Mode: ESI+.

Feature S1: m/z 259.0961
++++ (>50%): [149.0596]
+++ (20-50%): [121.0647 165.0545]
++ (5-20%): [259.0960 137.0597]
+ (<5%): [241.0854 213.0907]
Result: C15H14O4, seen as [M+H]+; assigned to O-Desmethylangolensin, CC(C(=O)c1ccc(O)cc1O)c1ccc(O)cc1. Confidence 0.97. Eluted at 801 s.
Peak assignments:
- 121.0647: C8H9O+ (piece *C(C)c1ccc(O)cc1)
- 137.0597: C8H9O2+
- 149.0596: C9H9O2+ (piece *C(=O)C(C)c1ccc(O)cc1)
- 165.0545: C9H9O3+ (piece *C(C)C(=O)c1ccc(O)cc1O)
- 213.0907: C14H13O2+ (CH2O2 lost)
- 241.0854: C15H13O3+ (H2O lost)
- 259.0960: precursor
Structure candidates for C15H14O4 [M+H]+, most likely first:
- O-Desmethylangolensin, CC(C(=O)c1ccc(O)cc1O)c1ccc(O)cc1, p=0.97
- not listed, p=0.03

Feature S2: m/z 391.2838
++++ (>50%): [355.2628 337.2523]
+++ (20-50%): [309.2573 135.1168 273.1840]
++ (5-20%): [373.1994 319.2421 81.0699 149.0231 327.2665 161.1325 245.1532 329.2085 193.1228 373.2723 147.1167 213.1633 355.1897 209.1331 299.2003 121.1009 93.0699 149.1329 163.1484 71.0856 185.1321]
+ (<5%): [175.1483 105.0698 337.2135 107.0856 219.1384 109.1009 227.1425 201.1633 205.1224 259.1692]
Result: The ion is C24H39O4+. Class: Steroids and steroid derivatives. Confidence 1.00. Eluted at 792 s.
Peak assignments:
- 71.0856: C5H11+
- 81.0699: C6H9+
- 93.0699: C7H9+
- 105.0698: C8H9+
- 107.0856: C8H11+
- 109.1009: C8H13+
- 121.1009: C9H13+
- 135.1168: C10H15+
- 147.1167: C11H15+
- 149.0231: C8H5O3+
- 149.1329: C11H17+
- 161.1325: C12H17+
- 163.1484: C12H19+
- 175.1483: C13H19+
- 185.1321: C14H17+
- 193.1228: C12H17O2+
- 201.1633: C15H21+
- 205.1224: C13H17O2+
- 209.1331: C16H17+
- 213.1633: C16H21+
- 219.1384: C14H19O2+
- 245.1532: C16H21O2+
- 273.1840: C18H25O2+
- 309.2573: C23H33+ (CH6O4 lost)
- 319.2421: C24H31+ (H8O4 lost)
- 337.2523: C24H33O+ (3 H2O lost)
- 355.2628: C24H35O2+ (2 H2O lost)
- 373.2723: C24H37O3+ (H2O lost)

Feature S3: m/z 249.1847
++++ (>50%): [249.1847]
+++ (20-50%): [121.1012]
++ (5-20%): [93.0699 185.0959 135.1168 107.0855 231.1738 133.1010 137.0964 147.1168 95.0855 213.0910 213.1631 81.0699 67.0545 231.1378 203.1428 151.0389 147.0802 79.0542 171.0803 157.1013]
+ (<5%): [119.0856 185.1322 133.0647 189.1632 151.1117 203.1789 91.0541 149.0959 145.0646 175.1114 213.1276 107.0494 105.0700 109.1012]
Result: The ion is C16H25O2+. Confidence 1.00. Eluted at 800 s.
Peak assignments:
- 67.0545: C5H7+
- 79.0542: C6H7+
- 81.0699: C6H9+
- 91.0541: C7H7+
- 93.0699: C7H9+
- 95.0855: C7H11+
- 105.0700: C8H9+
- 107.0494: C7H7O+
- 107.0855: C8H11+
- 109.1012: C8H13+
- 119.0856: C9H11+
- 121.1012: C9H13+
- 133.0647: C9H9O+
- 133.1010: C10H13+
- 135.1168: C10H15+
- 137.0964: C9H13O+
- 147.0802: C10H11O+
- 147.1168: C11H15+
- 149.0959: C10H13O+
- 151.1117: C10H15O+ (C6H10O lost)
- 175.1114: C12H15O+ (C4H10O lost)
- 185.1322: C14H17+ (C2H8O2 lost)
- 189.1632: C14H21+ (C2H4O2 lost)
- 203.1428: C14H19O+ (C2H6O lost)
- 203.1789: C15H23+ (CH2O2 lost)
- 213.1631: C16H21+ (2 H2O lost)
- 231.1738: C16H23O+ (H2O lost)
- 249.1847: precursor

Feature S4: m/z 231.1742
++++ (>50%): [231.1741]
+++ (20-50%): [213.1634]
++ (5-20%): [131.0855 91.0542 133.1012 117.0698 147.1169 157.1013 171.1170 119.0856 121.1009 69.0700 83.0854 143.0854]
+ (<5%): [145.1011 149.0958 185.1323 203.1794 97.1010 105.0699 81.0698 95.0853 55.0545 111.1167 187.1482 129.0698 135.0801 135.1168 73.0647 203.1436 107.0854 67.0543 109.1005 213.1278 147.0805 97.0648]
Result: The ion is C16H23O+. Confidence 1.00. Eluted at 796 s.
Peak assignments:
- 55.0545: C4H7+
- 67.0543: C5H7+
- 69.0700: C5H9+
- 73.0647: C4H9O+
- 81.0698: C6H9+
- 83.0854: C6H11+
- 91.0542: C7H7+
- 95.0853: C7H11+
- 97.0648: C6H9O+
- 97.1010: C7H13+
- 105.0699: C8H9+
- 107.0854: C8H11+
- 109.1005: C8H13+
- 111.1167: C8H15+
- 117.0698: C9H9+
- 119.0856: C9H11+
- 121.1009: C9H13+
- 129.0698: C10H9+
- 131.0855: C10H11+
- 133.1012: C10H13+ (C6H10O lost)
- 135.0801: C9H11O+ (C7H12 lost)
- 135.1168: C10H15+ (C6H8O lost)
- 143.0854: C11H11+ (C5H12O lost)
- 145.1011: C11H13+ (C5H10O lost)
- 147.0805: C10H11O+ (C6H12 lost)
- 147.1169: C11H15+ (C5H8O lost)
- 149.0958: C10H13O+ (C6H10 lost)
- 157.1013: C12H13+ (C4H10O lost)
- 171.1170: C13H15+ (C3H8O lost)
- 185.1323: C14H17+ (C2H6O lost)
- 187.1482: C14H19+ (C2H4O lost)
- 203.1436: C14H19O+ (C2H4 lost)
- 203.1794: C15H23+ (CO lost)
- 213.1634: C16H21+ (H2O lost)
- 231.1741: precursor

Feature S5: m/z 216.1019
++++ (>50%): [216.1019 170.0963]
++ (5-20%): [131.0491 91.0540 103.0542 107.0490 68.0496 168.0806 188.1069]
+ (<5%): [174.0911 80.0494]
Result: Level 2: 3-phenyl-2-pyrrolylpropanoic acid | C13H13NO2 | [M+H]+ | O=C(O)C(Cc1ccccc1)n1cccc1. Eluted at 800 s.
Peak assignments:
- 68.0496: C4H6N+ (piece *n1cccc1)
- 80.0494: C5H6N+
- 91.0540: C7H7+ benzyl/tropylium
- 103.0542: C8H7+
- 107.0490: C7H7O+
- 131.0491: C9H7O+ (C4H7NO lost)
- 168.0806: C12H10N+ (CH4O2 lost)
- 170.0963: C12H12N+ (CH2O2 lost)
- 188.1069: C12H14NO+ (CO lost)
- 216.1019: precursor

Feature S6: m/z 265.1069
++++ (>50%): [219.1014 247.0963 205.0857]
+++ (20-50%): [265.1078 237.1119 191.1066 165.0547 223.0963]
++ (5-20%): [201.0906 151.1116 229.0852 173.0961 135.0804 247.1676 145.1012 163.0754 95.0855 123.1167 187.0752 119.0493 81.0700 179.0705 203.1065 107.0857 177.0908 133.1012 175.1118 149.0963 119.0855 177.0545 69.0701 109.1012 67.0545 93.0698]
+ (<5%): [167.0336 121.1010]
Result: The ion is C14H17O5+. Confidence 1.00. Eluted at 792 s.
Peak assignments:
- 67.0545: C5H7+
- 69.0701: C5H9+
- 81.0700: C6H9+
- 93.0698: C7H9+
- 95.0855: C7H11+
- 107.0857: C8H11+
- 109.1012: C8H13+
- 119.0493: C8H7O+
- 119.0855: C9H11+
- 121.1010: C9H13+
- 133.1012: C10H13+
- 135.0804: C9H11O+
- 145.1012: C11H13+
- 149.0963: C10H13O+
- 151.1116: C10H15O+
- 163.0754: C10H11O2+
- 165.0547: C9H9O3+
- 167.0336: C8H7O4+ (C6H10O lost)
- 173.0961: C12H13O+ (C2H4O4 lost)
- 175.1118: C12H15O+ (C2H2O4 lost)
- 177.0545: C10H9O3+ (C4H8O2 lost)
- 177.0908: C11H13O2+ (C3H4O3 lost)
- 179.0705: C10H11O3+ (C4H6O2 lost)
- 187.0752: C12H11O2+ (C2H6O3 lost)
- 191.1066: C12H15O2+ (C2H2O3 lost)
- 201.0906: C13H13O2+ (CH2O2 + H2O lost)
- 203.1065: C13H15O2+ (CH2O3 lost)
- 205.0857: C12H13O3+ (C2H4O2 lost)
- 219.1014: C13H15O3+ (CH2O2 lost)
- 223.0963: C12H15O4+ (C2H2O lost)
- 229.0852: C14H13O3+ (2 H2O lost)
- 237.1119: C13H17O4+ (CO lost)
- 247.0963: C14H15O4+ (H2O lost)
- 265.1078: precursor

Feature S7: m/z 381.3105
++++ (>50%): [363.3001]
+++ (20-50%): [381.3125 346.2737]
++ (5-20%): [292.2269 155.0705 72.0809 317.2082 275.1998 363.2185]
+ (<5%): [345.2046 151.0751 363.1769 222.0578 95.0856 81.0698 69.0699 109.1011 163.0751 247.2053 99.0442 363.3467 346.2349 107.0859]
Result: Ion C22H41N2O3+, likely [M+H]+ of C22H40N2O3; structure open. Confidence 0.73. Eluted at 799 s.
Peak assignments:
- 72.0809: C4H10N+
- 81.0698: C6H9+
- 95.0856: C7H11+
- 151.0751: C9H11O2+
- 155.0705: C8H11O3+
- 292.2269: C18H30NO2+ (C4H11NO lost)
- 346.2737: C22H36NO2+ (H2O + NH3 lost)
- 363.3001: C22H39N2O2+ (H2O lost)
- 381.3125: precursor

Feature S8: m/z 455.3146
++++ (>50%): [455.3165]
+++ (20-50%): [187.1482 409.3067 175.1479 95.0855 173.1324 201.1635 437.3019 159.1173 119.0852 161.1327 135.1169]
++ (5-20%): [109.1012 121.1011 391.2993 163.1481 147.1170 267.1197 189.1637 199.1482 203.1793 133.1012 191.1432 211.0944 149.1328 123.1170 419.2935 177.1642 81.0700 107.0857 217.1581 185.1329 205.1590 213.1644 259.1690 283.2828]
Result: The ion is C29H43O4+. Confidence 1.00. Eluted at 798 s.
Peak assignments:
- 81.0700: C6H9+
- 95.0855: C7H11+
- 107.0857: C8H11+
- 109.1012: C8H13+
- 119.0852: C9H11+
- 121.1011: C9H13+
- 123.1170: C9H15+
- 133.1012: C10H13+
- 135.1169: C10H15+
- 147.1170: C11H15+
- 149.1328: C11H17+
- 159.1173: C12H15+
- 161.1327: C12H17+
- 163.1481: C12H19+
- 173.1324: C13H17+
- 175.1479: C13H19+
- 177.1642: C13H21+
- 185.1329: C14H17+
- 187.1482: C14H19+
- 189.1637: C14H21+
- 191.1432: C13H19O+
- 199.1482: C15H19+
- 201.1635: C15H21+
- 203.1793: C15H23+
- 205.1590: C14H21O+
- 213.1644: C16H21+
- 217.1581: C15H21O+
- 259.1690: C17H23O2+
- 391.2993: C28H39O+ (CH2O2 + H2O lost)
- 419.2935: C29H39O2+ (2 H2O lost)
- 455.3165: precursor

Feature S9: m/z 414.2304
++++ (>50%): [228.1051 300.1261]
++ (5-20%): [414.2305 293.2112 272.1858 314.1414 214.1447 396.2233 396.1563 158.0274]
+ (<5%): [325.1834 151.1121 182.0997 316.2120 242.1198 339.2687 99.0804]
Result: Ion C21H36NO5S+; neutral C21H35NO5S, RDBE 5; structure open. Eluted at 793 s.
Peak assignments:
- 151.1121: C10H15O+
- 158.0274: C6H8NO2S+
- 214.1447: C11H20NO3+
- 228.1051: C11H18NO2S+
- 272.1858: C14H26NO4+
- 293.2112: C18H29O3+
- 300.1261: C14H22NO4S+
- 314.1414: C15H24NO4S+
- 325.1834: C18H29O3S+ (C3H7NO2 lost)
- 414.2305: precursor

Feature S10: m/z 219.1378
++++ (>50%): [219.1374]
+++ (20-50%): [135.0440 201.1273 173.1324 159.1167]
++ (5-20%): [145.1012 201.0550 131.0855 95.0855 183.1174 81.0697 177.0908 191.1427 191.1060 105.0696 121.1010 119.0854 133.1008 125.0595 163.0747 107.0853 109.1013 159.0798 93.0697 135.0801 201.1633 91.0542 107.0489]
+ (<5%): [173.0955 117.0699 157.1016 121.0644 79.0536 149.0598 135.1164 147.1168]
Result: The ion is C14H19O2+. Confidence 1.00. Eluted at 801 s.
Peak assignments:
- 79.0536: C6H7+
- 81.0697: C6H9+
- 91.0542: C7H7+
- 93.0697: C7H9+
- 95.0855: C7H11+
- 105.0696: C8H9+
- 107.0489: C7H7O+
- 107.0853: C8H11+
- 109.1013: C8H13+
- 117.0699: C9H9+
- 119.0854: C9H11+
- 121.0644: C8H9O+ (C6H10O lost)
- 121.1010: C9H13+ (C5H6O2 lost)
- 125.0595: C7H9O2+ (C7H10 lost)
- 131.0855: C10H11+ (C4H8O2 lost)
- 133.1008: C10H13+ (C4H6O2 lost)
- 135.0440: C8H7O2+ (C6H12 lost)
- 135.0801: C9H11O+ (C5H8O lost)
- 135.1164: C10H15+ (C4H4O2 lost)
- 145.1012: C11H13+ (C3H6O2 lost)
- 147.1168: C11H15+ (C3H4O2 lost)
- 149.0598: C9H9O2+ (C5H10 lost)
- 157.1016: C12H13+ (C2H6O2 lost)
- 159.0798: C11H11O+ (C3H8O lost)
- 159.1167: C12H15+ (C2H4O2 lost)
- 163.0747: C10H11O2+ (C4H8 lost)
- 173.0955: C12H13O+ (C2H6O lost)
- 173.1324: C13H17+ (CH2O2 lost)
- 177.0908: C11H13O2+ (C3H6 lost)
- 183.1174: C14H15+ (2 H2O lost)
- 191.1060: C12H15O2+ (C2H4 lost)
- 191.1427: C13H19O+ (CO lost)
- 201.1273: C14H17O+ (H2O lost)
- 219.1374: precursor

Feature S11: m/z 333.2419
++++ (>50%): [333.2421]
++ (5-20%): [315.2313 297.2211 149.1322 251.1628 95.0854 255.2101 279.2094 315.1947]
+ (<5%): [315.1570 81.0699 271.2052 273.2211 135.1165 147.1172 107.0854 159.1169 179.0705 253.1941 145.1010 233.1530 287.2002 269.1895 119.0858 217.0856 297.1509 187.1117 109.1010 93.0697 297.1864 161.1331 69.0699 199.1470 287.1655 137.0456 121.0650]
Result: The ion is C21H33O3+. Confidence 1.00. Eluted at 794 s.
Peak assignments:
- 69.0699: C5H9+
- 81.0699: C6H9+
- 93.0697: C7H9+
- 95.0854: C7H11+
- 107.0854: C8H11+
- 109.1010: C8H13+
- 119.0858: C9H11+
- 121.0650: C8H9O+
- 135.1165: C10H15+
- 145.1010: C11H13+
- 147.1172: C11H15+
- 149.1322: C11H17+
- 159.1169: C12H15+
- 161.1331: C12H17+
- 179.0705: C10H11O3+
- 187.1117: C13H15O+
- 233.1530: C15H21O2+
- 253.1941: C19H25+ (C2H8O3 lost)
- 255.2101: C19H27+ (C2H6O3 lost)
- 269.1895: C19H25O+ (C2H8O2 lost)
- 271.2052: C19H27O+ (C2H6O2 lost)
- 273.2211: C19H29O+ (C2H4O2 lost)
- 287.2002: C19H27O2+ (C2H6O lost)
- 297.2211: C21H29O+ (2 H2O lost)
- 315.2313: C21H31O2+ (H2O lost)
- 333.2421: precursor

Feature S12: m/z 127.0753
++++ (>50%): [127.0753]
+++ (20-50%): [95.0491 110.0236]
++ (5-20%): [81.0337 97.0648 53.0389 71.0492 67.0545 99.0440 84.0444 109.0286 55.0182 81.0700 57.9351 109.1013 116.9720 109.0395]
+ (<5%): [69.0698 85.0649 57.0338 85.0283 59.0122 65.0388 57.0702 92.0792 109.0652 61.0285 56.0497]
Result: The ion is C7H11O2+. Confidence 1.00. Eluted at 793 s.
Peak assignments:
- 53.0389: C4H5+ (C3H6O2 lost)
- 55.0182: C3H3O+ (C4H8O lost)
- 57.0338: C3H5O+ (C4H6O lost)
- 57.0702: C4H9+ (C3H2O2 lost)
- 59.0122: C2H3O2+ (C5H8 lost)
- 61.0285: C2H5O2+ (C5H6 lost)
- 65.0388: C5H5+ (C2H6O2 lost)
- 67.0545: C5H7+ (C2H4O2 lost)
- 69.0698: C5H9+ (C2H2O2 lost)
- 71.0492: C4H7O+ (C3H4O lost)
- 81.0337: C5H5O+ (C2H6O lost)
- 81.0700: C6H9+ (CH2O2 lost)
- 85.0283: C4H5O2+ (C3H6 lost)
- 85.0649: C5H9O+ (C2H2O lost)
- 95.0491: C6H7O+ (CH4O lost)
- 97.0648: C6H9O+ (CH2O lost)
- 99.0440: C5H7O2+ (C2H4 lost)
- 109.0652: C7H9O+ (H2O lost)
- 127.0753: precursor

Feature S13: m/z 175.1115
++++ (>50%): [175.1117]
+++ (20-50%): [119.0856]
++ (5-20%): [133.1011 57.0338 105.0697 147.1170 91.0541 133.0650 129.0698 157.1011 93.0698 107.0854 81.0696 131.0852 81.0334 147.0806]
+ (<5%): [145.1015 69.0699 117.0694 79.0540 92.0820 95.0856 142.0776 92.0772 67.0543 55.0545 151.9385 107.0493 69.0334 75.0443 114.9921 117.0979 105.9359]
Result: The ion is C12H15O+. Confidence 1.00. Eluted at 798 s.
Peak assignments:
- 55.0545: C4H7+
- 57.0338: C3H5O+
- 67.0543: C5H7+
- 69.0334: C4H5O+
- 69.0699: C5H9+
- 79.0540: C6H7+ (C6H8O lost)
- 81.0334: C5H5O+ (C7H10 lost)
- 81.0696: C6H9+ (C6H6O lost)
- 91.0541: C7H7+ (C5H8O lost)
- 93.0698: C7H9+ (C5H6O lost)
- 95.0856: C7H11+ (C5H4O lost)
- 105.0697: C8H9+ (C4H6O lost)
- 107.0493: C7H7O+ (C5H8 lost)
- 107.0854: C8H11+ (C4H4O lost)
- 117.0694: C9H9+ (C3H6O lost)
- 119.0856: C9H11+ (C3H4O lost)
- 129.0698: C10H9+ (C2H6O lost)
- 131.0852: C10H11+ (C2H4O lost)
- 133.0650: C9H9O+ (C3H6 lost)
- 133.1011: C10H13+ (C2H2O lost)
- 145.1015: C11H13+ (CH2O lost)
- 147.0806: C10H11O+ (C2H4 lost)
- 147.1170: C11H15+ (CO lost)
- 157.1011: C12H13+ (H2O lost)
- 175.1117: precursor

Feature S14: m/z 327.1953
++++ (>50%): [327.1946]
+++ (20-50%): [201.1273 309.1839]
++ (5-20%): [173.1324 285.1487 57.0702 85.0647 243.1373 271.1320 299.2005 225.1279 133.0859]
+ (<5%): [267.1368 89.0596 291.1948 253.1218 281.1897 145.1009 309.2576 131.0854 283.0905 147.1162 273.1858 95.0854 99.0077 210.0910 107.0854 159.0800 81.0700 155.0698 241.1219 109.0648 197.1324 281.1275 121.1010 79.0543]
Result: The ion is C21H27O3+. Confidence 0.99. Eluted at 790 s.
Peak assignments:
- 57.0702: C4H9+
- 81.0700: C6H9+
- 85.0647: C5H9O+
- 95.0854: C7H11+
- 99.0077: C4H3O3+
- 107.0854: C8H11+
- 109.0648: C7H9O+
- 121.1010: C9H13+
- 131.0854: C10H11+
- 145.1009: C11H13+
- 147.1162: C11H15+
- 155.0698: C8H11O3+
- 159.0800: C11H11O+
- 173.1324: C13H17+
- 197.1324: C15H17+
- 201.1273: C14H17O+
- 225.1279: C16H17O+
- 241.1219: C16H17O2+ (C5H10O lost)
- 243.1373: C16H19O2+ (C5H8O lost)
- 253.1218: C17H17O2+ (C4H10O lost)
- 271.1320: C17H19O3+ (C4H8 lost)
- 273.1858: C18H25O2+ (C3H2O lost)
- 281.1897: C20H25O+ (CH2O2 lost)
- 285.1487: C18H21O3+ (C3H6 lost)
- 299.2005: C20H27O2+ (CO lost)
- 309.1839: C21H25O2+ (H2O lost)
- 327.1946: precursor

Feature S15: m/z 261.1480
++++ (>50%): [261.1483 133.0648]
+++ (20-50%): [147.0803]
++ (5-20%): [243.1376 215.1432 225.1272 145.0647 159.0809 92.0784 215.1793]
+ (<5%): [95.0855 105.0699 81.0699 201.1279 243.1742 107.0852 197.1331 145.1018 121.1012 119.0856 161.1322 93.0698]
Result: The ion is C16H21O3+. Confidence 0.99. Eluted at 795 s.
Peak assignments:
- 81.0699: C6H9+
- 95.0855: C7H11+
- 105.0699: C8H9+
- 107.0852: C8H11+
- 133.0648: C9H9O+
- 145.0647: C10H9O+
- 147.0803: C10H11O+
- 159.0809: C11H11O+
- 197.1331: C15H17+ (CH2O2 + H2O lost)
- 201.1279: C14H17O+ (C2H4O2 lost)
- 215.1432: C15H19O+ (CH2O2 lost)
- 225.1272: C16H17O+ (2 H2O lost)
- 243.1376: C16H19O2+ (H2O lost)
- 261.1483: precursor

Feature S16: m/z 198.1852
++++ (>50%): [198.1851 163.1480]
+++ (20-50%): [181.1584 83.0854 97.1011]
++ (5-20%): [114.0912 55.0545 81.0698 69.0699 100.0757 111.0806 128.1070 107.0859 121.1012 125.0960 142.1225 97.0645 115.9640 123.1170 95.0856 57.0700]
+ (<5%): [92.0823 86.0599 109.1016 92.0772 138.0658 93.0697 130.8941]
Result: The ion is C12H24NO+. Confidence 1.00. Eluted at 788 s.
Peak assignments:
- 55.0545: C4H7+
- 57.0700: C4H9+
- 69.0699: C5H9+
- 81.0698: C6H9+
- 83.0854: C6H11+
- 86.0599: C4H8NO+
- 93.0697: C7H9+
- 95.0856: C7H11+
- 97.0645: C6H9O+
- 97.1011: C7H13+
- 100.0757: C5H10NO+ (C7H14 lost)
- 107.0859: C8H11+ (C4H13NO lost)
- 109.1016: C8H13+ (C4H11NO lost)
- 111.0806: C7H11O+ (C5H13N lost)
- 114.0912: C6H12NO+ (C6H12 lost)
- 121.1012: C9H13+ (C3H11NO lost)
- 123.1170: C9H15+ (C3H9NO lost)
- 125.0960: C8H13O+ (C4H11N lost)
- 128.1070: C7H14NO+ (C5H10 lost)
- 142.1225: C8H16NO+ (C4H8 lost)
- 163.1480: C12H19+ (H2O + NH3 lost)
- 181.1584: C12H21O+ (NH3 lost)
- 198.1851: precursor

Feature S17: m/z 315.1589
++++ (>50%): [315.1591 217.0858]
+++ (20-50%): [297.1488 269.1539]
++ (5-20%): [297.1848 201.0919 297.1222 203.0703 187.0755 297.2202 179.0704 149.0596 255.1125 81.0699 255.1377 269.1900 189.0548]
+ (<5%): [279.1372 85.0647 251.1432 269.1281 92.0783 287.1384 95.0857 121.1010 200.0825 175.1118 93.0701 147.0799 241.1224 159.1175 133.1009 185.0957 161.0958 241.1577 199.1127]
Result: The ion is C19H23O4+. Confidence 1.00. Eluted at 791 s.
Peak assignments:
- 81.0699: C6H9+
- 85.0647: C5H9O+
- 93.0701: C7H9+
- 95.0857: C7H11+
- 121.1010: C9H13+
- 133.1009: C10H13+
- 147.0799: C10H11O+
- 149.0596: C9H9O2+
- 159.1175: C12H15+
- 161.0958: C11H13O+
- 175.1118: C12H15O+
- 179.0704: C10H11O3+
- 185.0957: C13H13O+
- 187.0755: C12H11O2+
- 189.0548: C11H9O3+
- 199.1127: C14H15O+
- 201.0919: C13H13O2+
- 203.0703: C12H11O3+
- 217.0858: C13H13O3+ (C6H10O lost)
- 241.1224: C16H17O2+ (C3H6O2 lost)
- 241.1577: C17H21O+ (C2H2O3 lost)
- 251.1432: C18H19O+ (CH2O2 + H2O lost)
- 255.1377: C17H19O2+ (C2H4O2 lost)
- 269.1539: C18H21O2+ (CH2O2 lost)
- 279.1372: C19H19O2+ (2 H2O lost)
- 297.1488: C19H21O3+ (H2O lost)
- 315.1591: precursor

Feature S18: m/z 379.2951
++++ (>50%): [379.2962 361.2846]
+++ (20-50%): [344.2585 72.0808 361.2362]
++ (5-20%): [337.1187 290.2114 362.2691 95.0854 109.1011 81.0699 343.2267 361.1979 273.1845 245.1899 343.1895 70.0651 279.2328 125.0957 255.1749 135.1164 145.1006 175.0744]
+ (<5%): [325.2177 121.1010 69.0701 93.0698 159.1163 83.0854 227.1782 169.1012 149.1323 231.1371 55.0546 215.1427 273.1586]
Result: The ion is C22H39N2O3+. Confidence 0.99. Eluted at 792 s.
Peak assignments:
- 69.0701: C5H9+
- 70.0651: C4H8N+
- 72.0808: C4H10N+
- 81.0699: C6H9+
- 83.0854: C6H11+
- 93.0698: C7H9+
- 95.0854: C7H11+
- 109.1011: C8H13+
- 121.1010: C9H13+
- 125.0957: C8H13O+
- 135.1164: C10H15+
- 145.1006: C11H13+
- 149.1323: C11H17+
- 159.1163: C12H15+
- 169.1012: C13H13+
- 175.0744: C11H11O2+
- 245.1899: C17H25O+
- 279.2328: C18H31O2+
- 290.2114: C18H28NO2+ (C4H11NO lost)
- 344.2585: C22H34NO2+ (H2O + NH3 lost)
- 361.2846: C22H37N2O2+ (H2O lost)
- 362.2691: C22H36NO3+ (NH3 lost)
- 379.2962: precursor

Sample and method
Species: Homo sapiens
Preparation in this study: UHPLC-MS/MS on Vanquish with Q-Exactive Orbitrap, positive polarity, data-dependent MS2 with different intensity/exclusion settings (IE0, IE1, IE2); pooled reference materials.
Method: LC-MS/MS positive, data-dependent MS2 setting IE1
Material: stool
Extract: lyophilized
Treatment: vegan diet
Data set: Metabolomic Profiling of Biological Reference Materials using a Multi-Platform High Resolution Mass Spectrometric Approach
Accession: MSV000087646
